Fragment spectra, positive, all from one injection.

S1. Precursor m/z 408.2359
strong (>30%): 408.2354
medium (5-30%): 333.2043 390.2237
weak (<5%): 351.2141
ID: Likely formula C20H35NO6 ([M+Na]+, ion C20H35NNaO6+). Another ion of the same compound would help confirm this. It comes off at 5.6 min.
Peaks:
m/z 333.2043 C18H30NaO4+ (C2H5NO2 lost)
m/z 390.2237 C20H33NNaO5+ (H2O lost)
m/z 408.2354 precursor

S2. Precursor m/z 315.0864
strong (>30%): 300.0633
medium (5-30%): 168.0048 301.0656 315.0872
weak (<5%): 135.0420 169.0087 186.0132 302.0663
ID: [M+H]+ of Pectolinarigenin (C17H14O6); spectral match. COc1ccc(-c2cc(=O)c3c(O)c(OC)c(O)cc3o2)cc1. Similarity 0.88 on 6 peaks. It comes off at 6.2 min.

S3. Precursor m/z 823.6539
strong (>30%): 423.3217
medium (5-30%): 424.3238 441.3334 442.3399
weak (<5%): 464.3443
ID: Ion formula C54H88NaO4+; adduct and structure open. Class: Steroids and steroid derivatives. It comes off at 10.7 min.

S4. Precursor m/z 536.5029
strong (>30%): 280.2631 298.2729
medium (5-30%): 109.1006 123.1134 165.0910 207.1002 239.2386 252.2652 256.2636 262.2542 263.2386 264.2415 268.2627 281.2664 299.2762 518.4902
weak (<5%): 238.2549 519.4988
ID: Likely formula C34H65NO3 ([M+H]+, ion C34H66NO3+). It comes off at 12.0 min.
Peaks:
m/z 109.1006 C8H13+
m/z 165.0910 C10H13O2+
m/z 238.2549 C16H32N+
m/z 239.2386 C16H31O+
m/z 256.2636 C16H34NO+
m/z 262.2542 C18H32N+
m/z 263.2386 C18H31O+
m/z 268.2627 C17H34NO+
m/z 280.2631 C18H34NO+
m/z 298.2729 C18H36NO2+
m/z 518.4902 C34H64NO2+ (H2O lost)

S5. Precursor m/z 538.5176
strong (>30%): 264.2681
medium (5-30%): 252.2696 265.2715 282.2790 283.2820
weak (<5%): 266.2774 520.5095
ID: [M+H]+ of Cer 18:1;O2/16:0, C34H67NO3 (rule-based lipid annotation). Double-bond positions are not determined. It comes off at 13.4 min.
Peaks:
m/z 252.2696 C17H34N+
m/z 264.2681 C18H34N+
m/z 282.2790 C18H36NO+

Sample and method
Species named by the depositors: Homo sapiens
Instrument: maXis
Data set: Mattress Dust
